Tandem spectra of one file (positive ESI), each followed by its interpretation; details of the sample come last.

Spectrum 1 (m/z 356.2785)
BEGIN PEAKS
mass 95.045, rel 3
mass 95.084, rel 45, assignment C7H11+
mass 97.063, rel 2
mass 98.058, rel 2
mass 100.110, rel 2
mass 105.071, rel 4
mass 107.069, rel 5, assignment C4H11O3+
mass 107.085, rel 7, assignment C8H11+
mass 109.099, rel 26, assignment C8H13+
mass 110.102, rel 3
mass 119.082, rel 5
mass 120.068, rel 2
mass 123.114, rel 10, assignment C9H15+
mass 124.116, rel 3
mass 129.070, rel 2
mass 129.100, rel 4
mass 132.100, rel 100, assignment C6H14NO2+
mass 133.103, rel 10
mass 137.068, rel 3
mass 137.096, rel 4, assignment C9H13O+
mass 137.130, rel 2
mass 139.017, rel 2
mass 147.115, rel 4, assignment C11H15+
mass 149.130, rel 3
mass 151.087, rel 5
mass 151.112, rel 3
mass 152.093, rel 12
mass 174.058, rel 2
mass 188.998, rel 2
mass 189.163, rel 6, assignment C14H21+
mass 207.175, rel 2
mass 226.250, rel 2
mass 292.264, rel 4, assignment C19H34NO+
mass 310.271, rel 6, assignment C19H36NO2+
mass 338.269, rel 3
mass 356.279, rel 2, assignment C20H38NO4+ precursor
END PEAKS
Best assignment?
C20H38NO4+; most likely C20H37NO4 as [M+H]+. No structure assigned. Class: Carboxylic acids and derivatives. Retention 10.0 min.

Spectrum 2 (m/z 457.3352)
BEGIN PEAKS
mass 96.080, rel 9, assignment C6H10N+
mass 98.095, rel 9, assignment C6H12N+
mass 101.107, rel 8, assignment C5H13N2+
mass 109.100, rel 15, assignment C8H13+
mass 110.068, rel 13, assignment C5H8N3+
mass 115.085, rel 10, assignment C5H11N2O+
mass 116.070, rel 21, assignment C5H10NO2+
mass 120.078, rel 15
mass 122.059, rel 20, assignment C7H8NO+
mass 129.101, rel 100
mass 136.075, rel 11, assignment C8H10NO+
mass 139.090, rel 8
mass 140.071, rel 9, assignment C7H10NO2+
mass 151.086, rel 40, assignment C8H11N2O+
mass 154.086, rel 37, assignment C8H12NO2+
mass 171.114, rel 11, assignment C13H15+
mass 185.165, rel 87, assignment C10H21N2O+
mass 186.170, rel 9
mass 193.132, rel 9, assignment C11H17N2O+
mass 199.182, rel 25
mass 205.135, rel 12
mass 212.176, rel 9
mass 213.160, rel 75
mass 227.175, rel 30
mass 245.186, rel 91
mass 257.197, rel 27, assignment C12H25N4O2+
mass 258.198, rel 10
mass 267.164, rel 8, assignment C9H23N4O5+
mass 326.246, rel 9, assignment C22H32NO+
mass 374.962, rel 10
mass 375.303, rel 11, assignment C21H43O5+
mass 385.293, rel 24
mass 433.320, rel 8
mass 440.248, rel 16
mass 441.250, rel 8
mass 457.336, rel 12, assignment C23H45N4O5+ precursor
END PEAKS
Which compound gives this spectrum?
C23H45N4O5+; most likely C23H44N4O5 as [M+H]+. No structure assigned. Retention 7.2 min.

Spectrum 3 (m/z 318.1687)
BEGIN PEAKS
mass 95.083, rel 2
mass 102.053, rel 10, assignment C4H8NO2+
mass 109.099, rel 2
mass 115.053, rel 9, assignment C9H7+
mass 116.057, rel 1
mass 128.061, rel 7
mass 129.068, rel 100, assignment C10H9+
mass 129.100, rel 4
mass 130.072, rel 15
mass 131.075, rel 3
mass 132.079, rel 5, assignment C9H10N+
mass 146.095, rel 1
mass 147.078, rel 3
mass 155.060, rel 2
mass 157.064, rel 11, assignment C11H9O+
mass 158.069, rel 1
mass 174.093, rel 3
mass 206.117, rel 5, assignment C12H16NO2+
mass 207.122, rel 1
mass 222.157, rel 1
mass 257.199, rel 1
END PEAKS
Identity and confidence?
Ion formula C18H24NO4+; adduct and structure open. Retention 7.9 min.

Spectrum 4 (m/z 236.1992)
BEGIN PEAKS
mass 95.084, rel 7, assignment C7H11+
mass 96.045, rel 2
mass 97.099, rel 9, assignment C7H13+
mass 97.988, rel 3
mass 99.982, rel 3
mass 103.052, rel 8, assignment C8H7+
mass 105.068, rel 57, assignment C8H9+
mass 106.070, rel 6
mass 110.057, rel 5, assignment C6H8NO+
mass 110.095, rel 3
mass 111.118, rel 3
mass 114.126, rel 3
mass 115.052, rel 5, assignment C9H7+
mass 116.060, rel 3
mass 117.068, rel 48, assignment C9H9+
mass 117.934, rel 6
mass 118.070, rel 3
mass 122.094, rel 5, assignment C8H12N+
mass 129.065, rel 2
mass 129.100, rel 6
mass 130.071, rel 3
mass 130.967, rel 3
mass 131.084, rel 60
mass 132.088, rel 5
mass 136.112, rel 3
mass 139.083, rel 8
mass 140.049, rel 3
mass 145.100, rel 7
mass 147.109, rel 3
mass 148.050, rel 5
mass 150.136, rel 3
mass 152.953, rel 3
mass 218.190, rel 100, assignment C15H24N+
mass 219.193, rel 12
mass 220.196, rel 2
mass 234.225, rel 5
END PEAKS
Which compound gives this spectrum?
C15H26NO+; most likely C15H25NO as [M+H]+. No structure assigned. Retention 7.1 min.

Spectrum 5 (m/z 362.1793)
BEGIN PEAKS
mass 95.084, rel 19, assignment C7H11+
mass 97.098, rel 8
mass 109.101, rel 13, assignment C8H13+
mass 111.088, rel 7
mass 112.074, rel 6
mass 113.110, rel 6
mass 114.089, rel 6
mass 116.104, rel 5
mass 120.079, rel 5
mass 122.058, rel 24
mass 123.081, rel 6, assignment C8H11O+
mass 126.089, rel 5
mass 129.069, rel 7, assignment C10H9+
mass 129.101, rel 91
mass 130.104, rel 5
mass 131.082, rel 9, assignment C10H11+
mass 139.085, rel 12
mass 139.119, rel 5
mass 142.085, rel 6
mass 151.085, rel 6
mass 154.085, rel 52, assignment C8H12NO2+
mass 155.070, rel 100, assignment C8H11O3+
mass 156.078, rel 6, assignment C11H10N+
mass 157.065, rel 13, assignment C11H9O+
mass 173.082, rel 9
mass 174.087, rel 7
mass 195.062, rel 21, assignment C10H11O4+
mass 205.132, rel 11
mass 209.128, rel 8
mass 222.161, rel 10
mass 223.146, rel 6
mass 238.154, rel 6
mass 257.197, rel 23
mass 259.116, rel 6, assignment C12H19O6+
mass 272.189, rel 5
mass 281.099, rel 27, assignment C14H17O6+
END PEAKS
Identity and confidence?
Ion formula C16H28NO8+; adduct and structure open. This ion alone may not settle the call. Retention 7.3 min.

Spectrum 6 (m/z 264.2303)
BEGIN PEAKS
mass 95.085, rel 5, assignment C7H11+
mass 97.099, rel 5, assignment C7H13+
mass 99.054, rel 1
mass 105.068, rel 17, assignment C8H9+
mass 109.099, rel 3
mass 111.113, rel 1
mass 114.089, rel 1
mass 115.052, rel 4
mass 115.077, rel 1
mass 117.068, rel 18, assignment C9H9+
mass 118.071, rel 3
mass 118.941, rel 1
mass 120.090, rel 1
mass 121.044, rel 1
mass 124.031, rel 1
mass 125.091, rel 1
mass 128.061, rel 2
mass 129.102, rel 2
mass 130.066, rel 2
mass 131.084, rel 34, assignment C10H11+
mass 132.087, rel 3
mass 145.100, rel 4
mass 147.113, rel 3
mass 156.078, rel 1
mass 163.143, rel 1
mass 165.069, rel 1
mass 168.070, rel 1
mass 180.104, rel 1
mass 191.087, rel 3
mass 211.132, rel 2
mass 246.222, rel 100, assignment C17H28N+
mass 247.224, rel 18
mass 248.226, rel 4
mass 249.236, rel 2
mass 257.195, rel 2
mass 261.142, rel 1
END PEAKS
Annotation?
C17H30NO+; most likely C17H29NO as [M+H]+. No structure assigned. Retention 8.2 min.

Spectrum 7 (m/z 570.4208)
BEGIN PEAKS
mass 102.066, rel 21, assignment C3H8N3O+
mass 109.074, rel 14, assignment C6H9N2+
mass 116.069, rel 15, assignment C5H10NO2+
mass 117.090, rel 7, assignment C6H13O2+
mass 124.079, rel 10
mass 129.101, rel 21
mass 131.084, rel 13, assignment C10H11+
mass 133.084, rel 47
mass 146.093, rel 10, assignment C10H12N+
mass 154.085, rel 17, assignment C8H12NO2+
mass 160.109, rel 7, assignment C11H14N+
mass 168.107, rel 13
mass 185.165, rel 34
mass 186.167, rel 8
mass 197.130, rel 9, assignment C15H17+
mass 199.181, rel 31, assignment C11H23N2O+
mass 213.160, rel 100
mass 214.164, rel 13
mass 221.139, rel 8
mass 227.174, rel 46, assignment C12H23N2O2+
mass 230.114, rel 15
mass 245.112, rel 13
mass 245.186, rel 42
mass 257.201, rel 7, assignment C17H25N2+
mass 267.170, rel 12
mass 281.218, rel 9
mass 326.243, rel 59, assignment C17H32N3O3+
mass 327.248, rel 19
mass 340.258, rel 8, assignment C18H34N3O3+
mass 358.269, rel 12, assignment C18H36N3O4+
mass 411.332, rel 13
mass 413.699, rel 9
mass 439.331, rel 21, assignment C28H43N2O2+
mass 475.666, rel 8
mass 560.932, rel 13
mass 570.420, rel 55, assignment C29H56N5O6+ precursor
END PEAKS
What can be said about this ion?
C29H56N5O6+; most likely C29H55N5O6 as [M+H]+. No structure assigned. Class: Carboxylic acids and derivatives. Retention 7.8 min.

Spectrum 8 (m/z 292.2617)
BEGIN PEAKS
mass 95.083, rel 1
mass 97.100, rel 4, assignment C7H13+
mass 105.068, rel 9, assignment C8H9+
mass 117.068, rel 9, assignment C9H9+
mass 118.071, rel 2
mass 131.085, rel 10, assignment C10H11+
mass 145.100, rel 2
mass 274.253, rel 100, assignment C19H32N+
mass 275.256, rel 19
mass 276.259, rel 2
mass 292.263, rel 2, assignment C19H34NO+ precursor
END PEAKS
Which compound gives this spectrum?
C19H34NO+; most likely C19H33NO as [M+H]+. No structure assigned. Retention 9.2 min.

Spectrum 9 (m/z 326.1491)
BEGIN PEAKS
mass 95.085, rel 7, assignment C7H11+
mass 105.069, rel 3
mass 116.069, rel 4
mass 120.080, rel 3
mass 121.101, rel 3
mass 129.100, rel 5
mass 133.085, rel 3
mass 134.098, rel 2
mass 140.049, rel 7, assignment C10H6N+
mass 152.106, rel 3
mass 161.115, rel 3
mass 167.060, rel 100, assignment C11H7N2+
mass 168.064, rel 18
mass 170.127, rel 4
mass 177.018, rel 3
mass 181.158, rel 3
mass 185.070, rel 29, assignment C11H9N2O+
mass 186.070, rel 2
mass 194.067, rel 3
mass 195.056, rel 20, assignment C12H7N2O+
mass 211.070, rel 3
mass 213.066, rel 21
mass 214.072, rel 3
mass 214.154, rel 2
mass 223.082, rel 3
mass 226.166, rel 3
mass 238.259, rel 4
mass 262.136, rel 4
mass 269.208, rel 2
mass 275.205, rel 4
mass 280.144, rel 61, assignment C17H18N3O+
mass 281.146, rel 12
mass 285.029, rel 3
mass 301.224, rel 3
mass 322.682, rel 3
mass 326.148, rel 4, assignment C18H20N3O3+ precursor
END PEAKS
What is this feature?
C18H20N3O3+; most likely C18H19N3O3 as [M+H]+. No structure assigned. Retention 8.9 min.
Chance of each structure for C18H19N3O3 [M+H]+: CCC(C)C(NC(=O)c1cc2c(cn1)[nH]c1ccccc12)C(=O)O 12%; CCC(C)C(NC(=O)c1nccc2c1[nH]c1ccccc12)C(=O)O (in silico) 9%; CC(C)CC(NC(=O)c1cc2c(cn1)[nH]c1ccccc12)C(=O)O 5%; none of these 74%

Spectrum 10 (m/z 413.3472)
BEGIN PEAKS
mass 95.084, rel 3, assignment C7H11+
mass 97.075, rel 1, assignment C5H9N2+
mass 99.115, rel 2
mass 107.083, rel 1
mass 109.099, rel 4, assignment C8H13+
mass 112.086, rel 6, assignment C5H10N3+
mass 113.070, rel 2, assignment C5H9N2O+
mass 114.101, rel 3, assignment C5H12N3+
mass 115.084, rel 4, assignment C5H11N2O+
mass 116.069, rel 19, assignment C5H10NO2+
mass 116.098, rel 2
mass 119.085, rel 7
mass 120.087, rel 2
mass 129.100, rel 3
mass 130.097, rel 2
mass 137.130, rel 1, assignment C10H17+
mass 157.108, rel 3, assignment C6H13N4O+
mass 158.092, rel 28
mass 159.098, rel 2
mass 174.054, rel 2
mass 175.119, rel 19
mass 224.237, rel 1
mass 226.254, rel 1
mass 230.248, rel 1
mass 256.266, rel 2
mass 260.107, rel 3
mass 261.113, rel 4
mass 310.311, rel 1, assignment C20H40NO+
mass 354.298, rel 16, assignment C21H40NO3+
mass 355.306, rel 3, assignment C19H39N4O2+
mass 357.282, rel 1
mass 367.343, rel 1
mass 371.160, rel 4
mass 396.320, rel 8, assignment C22H42N3O3+
mass 397.323, rel 2
mass 413.348, rel 100, assignment C22H45N4O3+ precursor
END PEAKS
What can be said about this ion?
Formula C22H44N4O3, ion [M+H]+. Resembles C16:0 N-Acyl Arginine (CCCCCCCCCCCCCCCC(=O)NC(CCCN=C(N)N)C(=O)O) but not peak for peak; possibly an isomer. Chain isomers are possible. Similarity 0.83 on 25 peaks. Retention 10.2 min.

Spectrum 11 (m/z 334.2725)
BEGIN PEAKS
mass 97.099, rel 3
mass 105.068, rel 6, assignment C8H9+
mass 117.068, rel 6, assignment C9H9+
mass 131.084, rel 6, assignment C10H11+
mass 145.100, rel 1
mass 274.253, rel 100, assignment C19H32N+
mass 275.256, rel 18
mass 276.259, rel 2
mass 292.263, rel 1
mass 316.263, rel 27, assignment C21H34NO+
mass 317.266, rel 6
END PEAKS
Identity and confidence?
C21H36NO2+; most likely C21H35NO2 as [M+H]+. No structure assigned. Class: Benzene and substituted derivatives. Retention 10.6 min.

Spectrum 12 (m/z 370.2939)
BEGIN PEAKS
mass 95.083, rel 19, assignment C7H11+
mass 96.087, rel 2
mass 97.063, rel 3
mass 97.099, rel 10, assignment C7H13+
mass 105.067, rel 4, assignment C8H9+
mass 107.084, rel 1
mass 109.100, rel 11, assignment C8H13+
mass 111.115, rel 3
mass 119.083, rel 4
mass 121.099, rel 6, assignment C9H13+
mass 122.104, rel 2
mass 123.079, rel 2
mass 123.115, rel 14, assignment C9H15+
mass 130.084, rel 6, assignment C6H12NO2+
mass 132.101, rel 100, assignment C6H14NO2+
mass 133.103, rel 6
mass 134.103, rel 2
mass 135.115, rel 2
mass 137.094, rel 1
mass 137.131, rel 4
mass 147.115, rel 6, assignment C11H15+
mass 161.130, rel 2
mass 179.180, rel 2
mass 180.183, rel 1
mass 185.027, rel 1
mass 197.188, rel 3
mass 200.125, rel 1
mass 203.180, rel 5
mass 221.189, rel 3
mass 250.214, rel 2
mass 306.280, rel 5
mass 324.290, rel 7, assignment C20H38NO2+
mass 325.295, rel 2
mass 352.284, rel 9, assignment C21H38NO3+
mass 353.284, rel 1
mass 370.294, rel 2, assignment C21H40NO4+ precursor
END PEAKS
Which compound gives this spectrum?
Tentative composition C21H40NO4+. Class: Carboxylic acids and derivatives. Retention 10.5 min.

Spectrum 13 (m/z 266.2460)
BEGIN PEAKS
mass 95.084, rel 100, assignment C7H11+
mass 96.087, rel 8
mass 97.100, rel 10, assignment C7H13+
mass 98.097, rel 3
mass 101.946, rel 2
mass 107.084, rel 3
mass 109.100, rel 60, assignment C8H13+
mass 110.102, rel 4
mass 111.116, rel 4, assignment C8H15+
mass 112.111, rel 3
mass 122.095, rel 2
mass 123.117, rel 16, assignment C9H15+
mass 124.117, rel 4
mass 127.127, rel 2
mass 128.143, rel 8, assignment C8H18N+
mass 142.120, rel 4, assignment C8H16NO+
mass 142.157, rel 8, assignment C9H20N+
mass 145.067, rel 2
mass 155.981, rel 2
mass 156.095, rel 2
mass 156.139, rel 3
mass 161.065, rel 2
mass 162.040, rel 3
mass 165.127, rel 3
mass 165.164, rel 3
mass 182.843, rel 3
mass 184.086, rel 3
mass 197.116, rel 4
mass 197.209, rel 3
mass 219.111, rel 2
mass 223.169, rel 2
mass 224.238, rel 49, assignment C15H30N+
mass 225.148, rel 3
mass 225.241, rel 13
mass 230.189, rel 4
mass 266.248, rel 12, assignment C17H32NO+ precursor
END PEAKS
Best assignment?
Ion formula C17H32NO+; adduct and structure open. Retention 10.3 min.

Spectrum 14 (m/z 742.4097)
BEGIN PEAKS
mass 130.064, rel 28, assignment C9H8N+
mass 159.092, rel 100, assignment C10H11N2+
mass 173.129, rel 17, assignment C13H17+
mass 187.087, rel 16
mass 199.143, rel 15, assignment C10H19N2O2+
mass 201.123, rel 33, assignment C9H17N2O3+
mass 213.159, rel 12, assignment C11H21N2O2+
mass 231.170, rel 99
mass 232.174, rel 15
mass 253.096, rel 16
mass 257.148, rel 19
mass 270.123, rel 38
mass 284.138, rel 18
mass 288.134, rel 16
mass 300.193, rel 27
mass 312.134, rel 80
mass 356.218, rel 43
mass 369.192, rel 26
mass 387.201, rel 13
mass 395.170, rel 53
mass 396.174, rel 13
mass 413.181, rel 59
mass 414.184, rel 17
mass 431.192, rel 11
mass 431.285, rel 40
mass 432.289, rel 12
mass 494.238, rel 41
mass 495.241, rel 12
mass 512.249, rel 56
mass 513.253, rel 12
mass 530.260, rel 11
mass 617.366, rel 28
mass 625.333, rel 13
mass 714.416, rel 13, assignment C36H56N7O8+
mass 724.400, rel 22, assignment C37H54N7O8+
mass 742.412, rel 52, assignment C37H56N7O9+ precursor
END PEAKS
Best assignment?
C37H56N7O9+; most likely C37H55N7O9 as [M+H]+. No structure assigned. Class: Peptidomimetics. Retention 7.6 min.

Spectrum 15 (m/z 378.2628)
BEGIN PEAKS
mass 95.083, rel 3
mass 105.068, rel 8, assignment C8H9+
mass 109.101, rel 2
mass 117.068, rel 10, assignment C9H9+
mass 118.071, rel 2
mass 119.083, rel 2
mass 122.058, rel 2
mass 123.115, rel 2
mass 126.126, rel 2
mass 129.068, rel 6, assignment C10H9+
mass 129.101, rel 3
mass 130.084, rel 5, assignment C6H12NO2+
mass 131.084, rel 25, assignment C10H11+
mass 132.100, rel 100, assignment C6H14NO2+
mass 133.104, rel 6
mass 143.085, rel 10, assignment C11H11+
mass 145.100, rel 5, assignment C11H13+
mass 150.101, rel 2
mass 152.141, rel 2
mass 154.083, rel 3
mass 155.084, rel 3
mass 169.102, rel 2
mass 170.105, rel 2
mass 171.079, rel 2
mass 181.097, rel 2
mass 211.147, rel 5
mass 212.149, rel 3
mass 269.187, rel 2
mass 299.024, rel 2
mass 314.242, rel 4
mass 315.254, rel 2
mass 332.258, rel 4
mass 344.324, rel 2
mass 360.257, rel 4
mass 362.257, rel 1
mass 378.265, rel 2
END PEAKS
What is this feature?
C22H36NO4+; most likely C22H35NO4 as [M+H]+. No structure assigned. Class: Carboxylic acids and derivatives. Retention 9.5 min.

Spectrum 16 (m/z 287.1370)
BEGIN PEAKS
mass 95.084, rel 7, assignment C7H11+
mass 104.060, rel 2
mass 105.067, rel 6, assignment C8H9+
mass 109.099, rel 5, assignment C8H13+
mass 112.073, rel 2
mass 114.089, rel 8, assignment C6H12NO+
mass 118.064, rel 100, assignment C8H8N+
mass 119.067, rel 5
mass 120.081, rel 4
mass 121.098, rel 2
mass 122.057, rel 3
mass 128.106, rel 2
mass 129.100, rel 5
mass 130.064, rel 72, assignment C9H8N+
mass 131.066, rel 5
mass 132.071, rel 2
mass 142.084, rel 17, assignment C7H12NO2+
mass 143.088, rel 3
mass 149.103, rel 2
mass 151.087, rel 3
mass 154.984, rel 2
mass 156.069, rel 4
mass 157.075, rel 55, assignment C10H9N2+
mass 158.061, rel 23
mass 158.079, rel 5
mass 170.081, rel 2
mass 175.087, rel 44, assignment C10H11N2O+
mass 176.090, rel 5
mass 182.093, rel 2
mass 194.080, rel 2
mass 217.161, rel 2
mass 225.181, rel 2
mass 226.215, rel 2
mass 241.131, rel 2
mass 253.044, rel 3
mass 254.052, rel 3
END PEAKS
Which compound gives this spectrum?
C16H19N2O3+ fits the precursor and fragments; [M+H]+ of C16H18N2O3. Structure not assigned. Retention 7.8 min.

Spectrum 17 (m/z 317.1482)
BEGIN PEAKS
mass 95.084, rel 9, assignment C7H11+
mass 101.059, rel 3
mass 101.105, rel 5, assignment C5H13N2+
mass 102.054, rel 4, assignment C4H8NO2+
mass 103.053, rel 4
mass 105.069, rel 6, assignment C8H9+
mass 115.054, rel 11, assignment C9H7+
mass 117.055, rel 3
mass 118.063, rel 10, assignment C8H8N+
mass 128.060, rel 9
mass 129.068, rel 100, assignment C10H9+
mass 129.101, rel 27
mass 130.064, rel 53, assignment C9H8N+
mass 130.103, rel 7
mass 131.070, rel 6
mass 132.079, rel 30, assignment C9H10N+
mass 133.084, rel 6
mass 142.064, rel 10, assignment C10H8N+
mass 144.080, rel 16, assignment C10H10N+
mass 146.059, rel 24, assignment C9H8NO+
mass 147.059, rel 5
mass 147.080, rel 4, assignment C10H11O+
mass 155.057, rel 5, assignment C10H7N2+
mass 157.065, rel 7, assignment C11H9O+
mass 159.092, rel 61, assignment C10H11N2+
mass 160.093, rel 4
mass 163.052, rel 4
mass 170.061, rel 17
mass 187.062, rel 4
mass 188.070, rel 63, assignment C11H10NO2+
mass 189.073, rel 9
mass 206.115, rel 5, assignment C12H16NO2+
mass 222.156, rel 5
mass 253.133, rel 6, assignment C16H17N2O+
mass 257.198, rel 6
mass 271.145, rel 7
END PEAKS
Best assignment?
C17H21N2O4+; most likely C17H20N2O4 as [M+H]+. No structure assigned. Retention 7.6 min.
Chance of each structure for C17H20N2O4 [M+H]+: CCC(C)C(=O)C(=O)NC(Cc1c[nH]c2ccccc12)C(=O)O 15%; CC(=O)CCCC(=O)NC(Cc1c[nH]c2ccccc12)C(=O)O (in silico) 13%; none of these 72%

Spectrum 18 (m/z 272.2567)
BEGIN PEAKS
mass 97.099, rel 7, assignment C7H13+
mass 111.115, rel 2
mass 212.237, rel 100, assignment C14H30N+
mass 213.240, rel 12
mass 214.244, rel 1
mass 254.247, rel 10, assignment C16H32NO+
mass 255.252, rel 1
END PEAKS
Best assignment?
C16H34NO2+; most likely C16H33NO2 as [M+H]+. No structure assigned. Retention 10.2 min.
Chance of each structure for C16H33NO2 [M+H]+: N-(3-hydroxytetradecan-2-yl)acetamide, CCCCCCCCCCCC(O)C(C)NC(C)=O 18%; CCCCCCCCCCCC(OC(C)=O)C(C)N (in silico) 6%; CC(=O)NCCCCCCCCCCCC(C)(C)O (in silico) 3%; none of these 73%

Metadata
Sample origin: Xenorhabdus
Acquired on: impact
Preparation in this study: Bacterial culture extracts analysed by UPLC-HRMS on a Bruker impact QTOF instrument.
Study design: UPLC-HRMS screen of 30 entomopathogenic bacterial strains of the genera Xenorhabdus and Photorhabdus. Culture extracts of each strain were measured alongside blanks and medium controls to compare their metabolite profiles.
Project: Xenorhabdus Photorhabdus GoetheUni
